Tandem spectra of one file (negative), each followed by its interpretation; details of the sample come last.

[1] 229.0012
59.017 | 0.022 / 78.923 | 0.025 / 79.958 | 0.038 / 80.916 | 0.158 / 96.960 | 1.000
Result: Ion C5H9O8S-, likely [M-H]- of C5H10O8S; structure open. Confidence 0.97. It comes off at 50 s. CE 30.
Assigned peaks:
  96.960 = HO4S- (loss of C5H8O4)
Possible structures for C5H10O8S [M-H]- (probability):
  O=S(=O)(O)OCC1OC(O)C(O)C1O: 29%
  O=C(CO)C(O)C(O)COS(=O)(=O)O (in silico): 8%
  O=S(=O)(O)OC1OC(CO)C(O)C1O: 4%
  something else: 59%

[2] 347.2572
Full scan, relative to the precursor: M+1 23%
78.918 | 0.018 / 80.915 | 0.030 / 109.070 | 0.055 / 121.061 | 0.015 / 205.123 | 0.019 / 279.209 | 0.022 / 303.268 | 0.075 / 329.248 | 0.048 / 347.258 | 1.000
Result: Composition C22H35O3-; not identified further. May be an in-source fragment. Confidence 0.93. It comes off at 62 s. CE 30.
Assigned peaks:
  347.258 = C22H35O3- precursor
  329.248 = C22H33O2- (loss of H2O)
  303.268 = C21H35O- (loss of CO2)
  205.123 = C13H17O2- (loss of C9H18O)

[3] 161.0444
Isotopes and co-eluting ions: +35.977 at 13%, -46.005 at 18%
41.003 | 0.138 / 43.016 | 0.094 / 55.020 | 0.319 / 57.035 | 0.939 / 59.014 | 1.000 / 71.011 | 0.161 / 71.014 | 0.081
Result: Composition C6H9O5-; not identified further. Confidence 1.00. It comes off at 43 s. CE 30.
Assigned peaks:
  71.014 = C3H3O2- (loss of C3H6O3)
  59.014 = C2H3O2- (loss of C4H6O3)
  57.035 = C3H5O- (loss of C3H4O4)
  41.003 = C2HO- (loss of C4H8O4)

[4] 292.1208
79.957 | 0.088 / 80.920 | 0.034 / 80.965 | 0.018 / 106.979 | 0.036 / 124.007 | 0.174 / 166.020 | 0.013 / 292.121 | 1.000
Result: Ion C12H22NO5S-, likely [M-H]- of C12H23NO5S; structure open. Confidence 0.97. It comes off at 58 s. CE 30.
Assigned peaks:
  292.121 = C12H22NO5S- precursor
  124.007 = C2H6NO3S- (loss of C10H16O2)
  80.965 = HO3S-

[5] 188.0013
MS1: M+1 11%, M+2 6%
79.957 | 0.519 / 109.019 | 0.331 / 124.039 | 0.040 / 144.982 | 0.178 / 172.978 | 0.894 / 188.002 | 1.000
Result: Ion C6H6NO4S-, likely [M-H]- of C6H7NO4S; structure open. Confidence 1.00. It comes off at 65 s. CE 30.
Assigned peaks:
  188.002 = C6H6NO4S- precursor
  172.978 = C5H3NO4S-•
Possible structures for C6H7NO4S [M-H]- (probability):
  5-methoxypyridine-3-sulfonic acid, COc1cncc(S(=O)(=O)O)c1: 22%
  6-methoxypyridine-3-sulfonic acid, COc1ccc(S(=O)(=O)O)cn1: 17%
  something else: 61%

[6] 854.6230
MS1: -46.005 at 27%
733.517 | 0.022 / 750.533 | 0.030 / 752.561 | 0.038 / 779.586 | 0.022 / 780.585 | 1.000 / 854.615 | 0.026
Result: Composition C48H89NO9P-; not identified further. Class: Glycerophospholipids. Confidence 0.94. It comes off at 59 s. CE 30.
Assigned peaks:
  780.585 = C45H83NO7P- (loss of C3H6O2)

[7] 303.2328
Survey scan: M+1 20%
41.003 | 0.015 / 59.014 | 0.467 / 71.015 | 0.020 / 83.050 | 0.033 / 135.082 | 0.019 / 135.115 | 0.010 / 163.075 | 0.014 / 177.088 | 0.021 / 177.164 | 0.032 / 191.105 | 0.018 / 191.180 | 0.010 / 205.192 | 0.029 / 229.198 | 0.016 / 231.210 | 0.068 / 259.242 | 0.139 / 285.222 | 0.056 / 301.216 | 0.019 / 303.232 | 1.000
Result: Ion C20H31O2-, likely [M-H]- of C20H32O2; structure open. Class: Fatty Acyls. Confidence 0.98. It comes off at 48 s. CE 30.
Assigned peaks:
  303.232 = C20H31O2- precursor
  285.222 = C20H29O- (loss of H2O)
  259.242 = C19H31- (loss of CO2)
  231.210 = C17H27- (loss of C3H4O2)
  177.164 = C13H21- (loss of C7H10O2)
  135.082 = C9H11O- (loss of C11H20O)
  83.050 = C5H7O-
  71.015 = C3H3O2-
  59.014 = C2H3O2-

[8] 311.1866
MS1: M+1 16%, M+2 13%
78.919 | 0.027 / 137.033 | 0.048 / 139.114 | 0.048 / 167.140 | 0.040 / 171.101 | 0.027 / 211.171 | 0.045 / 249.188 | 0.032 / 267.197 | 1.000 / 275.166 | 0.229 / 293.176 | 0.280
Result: Ion C17H27O5-, likely [M-H]- of C17H28O5; structure open. Confidence 0.97. It comes off at 62 s. CE 30.
Assigned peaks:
  293.176 = C17H25O4- (loss of H2O)
  275.166 = C17H23O3- (loss of 2 H2O)
  267.197 = C16H27O3- (loss of CO2)
  211.171 = C13H23O2- (loss of C4H4O3)
  139.114 = C9H15O- (loss of C8H12O4)
Possible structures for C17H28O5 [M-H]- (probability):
  11-(2-hydroxy-3,4-dimethyl-5-oxofuran-2-yl)undecanoic acid, CC1=C(C)C(O)(CCCCCCCCCCC(=O)O)OC1=O: 35%
  something else: 65%

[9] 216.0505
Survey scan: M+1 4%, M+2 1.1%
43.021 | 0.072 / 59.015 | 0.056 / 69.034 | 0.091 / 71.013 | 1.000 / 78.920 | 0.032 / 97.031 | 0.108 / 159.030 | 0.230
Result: Ion C8H10NO6-; neutral C8H11NO6, RDBE 4; structure open. It comes off at 50 s. CE 30.
Assigned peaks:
  159.030 = C6H7O5- (loss of C2H3NO)
  97.031 = C5H5O2- (loss of C3H5NO4)
  71.013 = C3H3O2- (loss of C5H7NO4)
  69.034 = C4H5O- (loss of C4H5NO5)
  59.015 = C2H3O2- (loss of C6H7NO4)

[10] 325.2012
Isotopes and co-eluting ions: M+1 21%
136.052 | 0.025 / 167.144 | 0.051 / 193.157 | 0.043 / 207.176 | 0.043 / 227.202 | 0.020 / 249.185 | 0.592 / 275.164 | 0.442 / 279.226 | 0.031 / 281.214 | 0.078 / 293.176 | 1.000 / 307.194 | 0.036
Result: Composition C18H29O5-; not identified further. Confidence 1.00. It comes off at 39 s. CE 30.
Assigned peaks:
  293.176 = C17H25O4- (loss of CH4O)
  275.164 = C17H23O3- (loss of CH6O2)
  249.185 = C16H25O2- (loss of C2H4O3)
  207.176 = C14H23O- (loss of C4H6O4)
  167.144 = C11H19O- (loss of C7H10O4)

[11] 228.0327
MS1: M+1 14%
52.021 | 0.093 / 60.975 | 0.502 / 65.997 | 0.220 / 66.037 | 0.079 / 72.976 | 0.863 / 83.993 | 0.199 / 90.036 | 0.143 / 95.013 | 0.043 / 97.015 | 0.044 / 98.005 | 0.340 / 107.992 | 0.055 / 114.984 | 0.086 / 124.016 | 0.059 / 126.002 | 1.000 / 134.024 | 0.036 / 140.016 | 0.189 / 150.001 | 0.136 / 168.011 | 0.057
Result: Ion C9H10NO4S-, likely [M-H]- of C9H11NO4S; structure open. Confidence 0.89. It comes off at 43 s. CE 30.
Assigned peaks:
  150.001 = C7H4NOS- (loss of C2H6O3)
  126.002 = C5H4NOS- (loss of C4H6O3)
  95.013 = C5H3O2- (loss of C4H7NO2S)
  90.036 = C6H4N- (loss of C3H6O4S)
  72.976 = C2HOS- (loss of C7H9NO3)
  65.997 = C3NO- (loss of C6H10O3S)
  60.975 = CHOS- (loss of C8H9NO3)

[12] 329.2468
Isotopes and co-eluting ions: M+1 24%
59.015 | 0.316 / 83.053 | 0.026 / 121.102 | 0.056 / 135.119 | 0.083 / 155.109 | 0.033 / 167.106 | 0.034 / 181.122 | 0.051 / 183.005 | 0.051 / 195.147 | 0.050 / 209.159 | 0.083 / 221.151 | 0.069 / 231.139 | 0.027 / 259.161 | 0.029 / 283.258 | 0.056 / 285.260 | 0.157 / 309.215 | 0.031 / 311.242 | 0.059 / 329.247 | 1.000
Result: Composition C22H33O2-; not identified further. Confidence 0.99. It comes off at 48 s. CE 30.
Assigned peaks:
  329.247 = C22H33O2- precursor
  285.260 = C21H33- (loss of CO2)
  231.139 = C15H19O2- (loss of C7H14)
  181.122 = C11H17O2- (loss of C11H16)
  135.119 = C10H15- (loss of C12H18O2)
  121.102 = C9H13-
  59.015 = C2H3O2-

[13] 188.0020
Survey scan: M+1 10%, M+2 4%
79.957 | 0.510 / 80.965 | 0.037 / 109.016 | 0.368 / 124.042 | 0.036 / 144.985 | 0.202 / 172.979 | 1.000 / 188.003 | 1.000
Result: Ion C6H6NO4S-, likely [M-H]- of C6H7NO4S; structure open. Confidence 1.00. It comes off at 66 s. CE 30.
Assigned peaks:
  188.003 = C6H6NO4S- precursor
  172.979 = C5H3NO4S-•
  144.985 = C4H3NO3S-•
  109.016 = C5H3NO2-•
Possible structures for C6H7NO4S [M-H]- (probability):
  5-methoxypyridine-3-sulfonic acid, COc1cncc(S(=O)(=O)O)c1: 22%
  6-methoxypyridine-3-sulfonic acid, COc1ccc(S(=O)(=O)O)cn1: 17%
  something else: 61%

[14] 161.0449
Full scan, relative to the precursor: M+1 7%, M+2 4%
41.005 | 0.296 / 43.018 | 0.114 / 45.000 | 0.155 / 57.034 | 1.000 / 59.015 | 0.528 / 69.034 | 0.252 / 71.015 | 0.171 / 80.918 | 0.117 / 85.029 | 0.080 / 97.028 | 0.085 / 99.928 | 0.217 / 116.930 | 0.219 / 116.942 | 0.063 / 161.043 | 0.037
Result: Composition C6H9O5-; not identified further. This ion alone may not settle the call. Confidence 0.97. It comes off at 63 s. CE 30.
Assigned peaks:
  85.029 = C4H5O2- (loss of C2H4O3)
  69.034 = C4H5O- (loss of C2H4O4)
  59.015 = C2H3O2- (loss of C4H6O3)
  57.034 = C3H5O- (loss of C3H4O4)
  43.018 = C2H3O- (loss of C4H6O4)

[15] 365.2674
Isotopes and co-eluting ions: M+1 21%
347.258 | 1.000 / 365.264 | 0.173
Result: Ion C22H37O4-, likely [M-H]- of C22H38O4; structure open. Class: Fatty Acyls. Confidence 0.99. It comes off at 56 s. CE 30.
Assigned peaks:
  347.258 = C22H35O3- (loss of H2O)

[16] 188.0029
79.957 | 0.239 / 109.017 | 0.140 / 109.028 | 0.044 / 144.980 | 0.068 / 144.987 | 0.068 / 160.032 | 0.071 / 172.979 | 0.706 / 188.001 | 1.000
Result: Ion C6H6NO4S-, likely [M-H]- of C6H7NO4S; structure open. Confidence 0.99. It comes off at 62 s. CE 30.
Assigned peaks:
  188.001 = C6H6NO4S- precursor
  172.979 = C5H3NO4S-•
  109.017 = C5H3NO2-•
Possible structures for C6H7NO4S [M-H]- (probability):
  5-methoxypyridine-3-sulfonic acid, COc1cncc(S(=O)(=O)O)c1: 22%
  6-methoxypyridine-3-sulfonic acid, COc1ccc(S(=O)(=O)O)cn1: 17%
  something else: 61%

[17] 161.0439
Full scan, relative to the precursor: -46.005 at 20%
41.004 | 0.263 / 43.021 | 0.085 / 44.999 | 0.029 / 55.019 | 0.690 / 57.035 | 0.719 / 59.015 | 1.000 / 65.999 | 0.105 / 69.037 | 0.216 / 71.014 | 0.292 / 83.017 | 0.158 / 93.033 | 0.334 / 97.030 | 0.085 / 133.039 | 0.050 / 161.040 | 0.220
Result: Composition C6H9O5-; not identified further. Confidence 1.00. It comes off at 43 s. CE 30.
Assigned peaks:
  97.030 = C5H5O2- (loss of CH2O2 + H2O)
  71.014 = C3H3O2- (loss of C3H6O3)
  59.015 = C2H3O2- (loss of C4H6O3)
  57.035 = C3H5O- (loss of C3H4O4)
  55.019 = C3H3O- (loss of C3H6O4)
  41.004 = C2HO- (loss of C4H8O4)

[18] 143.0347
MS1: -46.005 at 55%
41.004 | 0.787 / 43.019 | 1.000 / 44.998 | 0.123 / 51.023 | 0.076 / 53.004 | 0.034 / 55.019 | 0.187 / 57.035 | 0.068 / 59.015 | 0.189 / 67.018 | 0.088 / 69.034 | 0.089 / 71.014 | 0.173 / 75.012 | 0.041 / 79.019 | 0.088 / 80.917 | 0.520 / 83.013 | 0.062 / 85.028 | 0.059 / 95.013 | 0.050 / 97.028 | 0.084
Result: Composition C6H7O4-; not identified further. Confidence 1.00. It comes off at 65 s. CE 30.
Assigned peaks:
  95.013 = C5H3O2- (loss of CH4O2)
  85.028 = C4H5O2- (loss of C2H2O2)
  83.013 = C4H3O2- (loss of C2H4O2)
  79.019 = C5H3O- (loss of CH2O2 + H2O)
  71.014 = C3H3O2- (loss of C3H4O2)
  69.034 = C4H5O- (loss of C2H2O3)
  67.018 = C4H3O- (loss of C2H4O3)
  57.035 = C3H5O- (loss of C3H2O3)
  55.019 = C3H3O- (loss of C3H4O3)
  44.998 = CHO2- (loss of C5H6O2)
  43.019 = C2H3O- (loss of C4H4O3)
  41.004 = C2HO- (loss of C4H6O3)

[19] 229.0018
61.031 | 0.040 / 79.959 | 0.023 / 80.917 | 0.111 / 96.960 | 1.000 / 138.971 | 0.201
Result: Ion C5H9O8S-, likely [M-H]- of C5H10O8S; structure open. Confidence 0.98. It comes off at 55 s. CE 30.
Assigned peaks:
  138.971 = C2H3O5S- (loss of C3H6O3)
  96.960 = HO4S- (loss of C5H8O4)
Possible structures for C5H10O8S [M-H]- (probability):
  O=S(=O)(O)OCC1OC(O)C(O)C1O: 29%
  O=C(CO)C(O)C(O)COS(=O)(=O)O (in silico): 8%
  O=S(=O)(O)OC1OC(CO)C(O)C1O: 4%
  something else: 59%

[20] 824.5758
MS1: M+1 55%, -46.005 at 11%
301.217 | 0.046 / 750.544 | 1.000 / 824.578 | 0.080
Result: Composition C46H83NO9P-; not identified further. Confidence 0.99. It comes off at 40 s. CE 30.
Assigned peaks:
  824.578 = C46H83NO9P- precursor
  750.544 = C43H77NO7P- (loss of C3H6O2)
  301.217 = C20H29O2-

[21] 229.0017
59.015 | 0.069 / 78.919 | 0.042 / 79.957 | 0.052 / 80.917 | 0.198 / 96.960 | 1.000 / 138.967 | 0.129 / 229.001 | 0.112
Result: Ion C5H9O8S-, likely [M-H]- of C5H10O8S; structure open. Confidence 0.98. It comes off at 54 s. CE 30.
Assigned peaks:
  229.001 = C5H9O8S- precursor
  96.960 = HO4S- (loss of C5H8O4)
  59.015 = C2H3O2- (loss of C3H6O6S)
Possible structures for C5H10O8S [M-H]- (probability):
  O=S(=O)(O)OCC1OC(O)C(O)C1O: 29%
  O=C(CO)C(O)C(O)COS(=O)(=O)O (in silico): 8%
  O=S(=O)(O)OC1OC(CO)C(O)C1O: 4%
  something else: 59%

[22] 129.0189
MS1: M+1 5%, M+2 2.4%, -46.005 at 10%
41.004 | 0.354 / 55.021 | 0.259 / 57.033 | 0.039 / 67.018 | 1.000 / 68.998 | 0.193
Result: Composition C5H5O4-; not identified further. Confidence 0.99. It comes off at 63 s. CE 30.
Assigned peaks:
  68.998 = C3HO2- (loss of C2H4O2)
  67.018 = C4H3O- (loss of CH2O3)
  41.004 = C2HO- (loss of C3H4O3)

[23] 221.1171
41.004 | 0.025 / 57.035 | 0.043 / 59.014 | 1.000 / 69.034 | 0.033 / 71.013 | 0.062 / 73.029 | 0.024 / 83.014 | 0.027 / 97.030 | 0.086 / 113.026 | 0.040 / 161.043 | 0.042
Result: Composition C13H17O3-; not identified further. Confidence 1.00. It comes off at 65 s. CE 30.
Assigned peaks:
  97.030 = C5H5O2- (loss of C8H12O)
  71.013 = C3H3O2- (loss of C10H14O)
  59.014 = C2H3O2- (loss of C11H14O)
  57.035 = C3H5O- (loss of C10H12O2)

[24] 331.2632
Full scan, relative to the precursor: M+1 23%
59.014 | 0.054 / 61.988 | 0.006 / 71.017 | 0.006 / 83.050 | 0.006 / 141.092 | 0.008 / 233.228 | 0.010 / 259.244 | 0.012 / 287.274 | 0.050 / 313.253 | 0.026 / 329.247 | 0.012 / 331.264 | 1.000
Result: Composition C22H35O2-; not identified further. Confidence 1.00. It comes off at 47 s. CE 30.
Assigned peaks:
  331.264 = C22H35O2- precursor
  313.253 = C22H33O- (loss of H2O)
  287.274 = C21H35- (loss of CO2)
  259.244 = C19H31- (loss of C3H4O2)
  233.228 = C17H29- (loss of C5H6O2)
  141.092 = C8H13O2- (loss of C14H22)
  83.050 = C5H7O-
  59.014 = C2H3O2-

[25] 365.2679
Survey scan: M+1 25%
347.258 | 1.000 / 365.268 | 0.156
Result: Ion C22H37O4-, likely [M-H]- of C22H38O4; structure open. Confidence 0.99. It comes off at 54 s. CE 30.
Assigned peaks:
  365.268 = C22H37O4- precursor
  347.258 = C22H35O3- (loss of H2O)

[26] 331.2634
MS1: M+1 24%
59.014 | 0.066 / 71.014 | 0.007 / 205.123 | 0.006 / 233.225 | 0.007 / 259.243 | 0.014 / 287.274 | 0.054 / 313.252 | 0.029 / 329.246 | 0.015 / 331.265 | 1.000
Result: Composition C22H35O2-; not identified further. Class: Fatty Acyls. Confidence 1.00. It comes off at 46 s. CE 30.
Assigned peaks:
  331.265 = C22H35O2- precursor
  313.252 = C22H33O- (loss of H2O)
  287.274 = C21H35- (loss of CO2)
  259.243 = C19H31- (loss of C3H4O2)
  205.123 = C13H17O2- (loss of C9H18)
  71.014 = C3H3O2-
  59.014 = C2H3O2-

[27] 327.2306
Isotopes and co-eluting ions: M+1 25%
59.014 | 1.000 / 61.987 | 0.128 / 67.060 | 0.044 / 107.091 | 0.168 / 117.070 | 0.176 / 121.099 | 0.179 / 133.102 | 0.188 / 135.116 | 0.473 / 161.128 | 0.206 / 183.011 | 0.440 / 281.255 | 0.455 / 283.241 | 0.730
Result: Composition C22H31O2-; not identified further. Confidence 1.00. It comes off at 43 s. CE 30.
Assigned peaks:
  283.241 = C21H31- (loss of CO2)
  133.102 = C10H13- (loss of C12H18O2)
  117.070 = C9H9-
  59.014 = C2H3O2-

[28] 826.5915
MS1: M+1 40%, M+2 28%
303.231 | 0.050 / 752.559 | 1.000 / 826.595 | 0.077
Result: Ion C46H85NO9P-, likely [M+CH3COO]- of C44H82NO7P; structure open. Confidence 0.92. It comes off at 39 s. CE 30.
Assigned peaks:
  826.595 = C46H85NO9P- precursor
  752.559 = C43H79NO7P- (loss of C3H6O2)
  303.231 = C20H31O2-

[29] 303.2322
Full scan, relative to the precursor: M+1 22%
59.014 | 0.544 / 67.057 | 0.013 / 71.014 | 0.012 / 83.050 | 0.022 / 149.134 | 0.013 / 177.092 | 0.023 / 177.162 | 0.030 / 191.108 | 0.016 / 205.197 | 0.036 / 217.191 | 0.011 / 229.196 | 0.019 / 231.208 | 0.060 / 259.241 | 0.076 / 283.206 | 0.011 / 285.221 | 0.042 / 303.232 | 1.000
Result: Composition C20H31O2-; not identified further. May be an in-source fragment. Confidence 1.00. It comes off at 46 s. CE 30.
Assigned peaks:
  285.221 = C20H29O- (loss of H2O)
  205.197 = C15H25- (loss of C5H6O2)
  177.092 = C11H13O2- (loss of C9H18)
  83.050 = C5H7O-
  59.014 = C2H3O2-

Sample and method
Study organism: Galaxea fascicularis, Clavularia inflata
Acquired on: ABI Sciex 6600 TripleTOF
Preparation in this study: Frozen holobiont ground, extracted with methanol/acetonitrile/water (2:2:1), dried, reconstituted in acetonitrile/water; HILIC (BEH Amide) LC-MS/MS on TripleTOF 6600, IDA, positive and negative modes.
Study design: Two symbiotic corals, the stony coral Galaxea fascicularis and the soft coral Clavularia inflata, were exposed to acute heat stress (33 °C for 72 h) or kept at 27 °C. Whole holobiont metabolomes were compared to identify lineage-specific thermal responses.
Run details: treatment: control (27 °C); material: whole coral holobiont; time: 72 h; method: HILIC, negative mode
Data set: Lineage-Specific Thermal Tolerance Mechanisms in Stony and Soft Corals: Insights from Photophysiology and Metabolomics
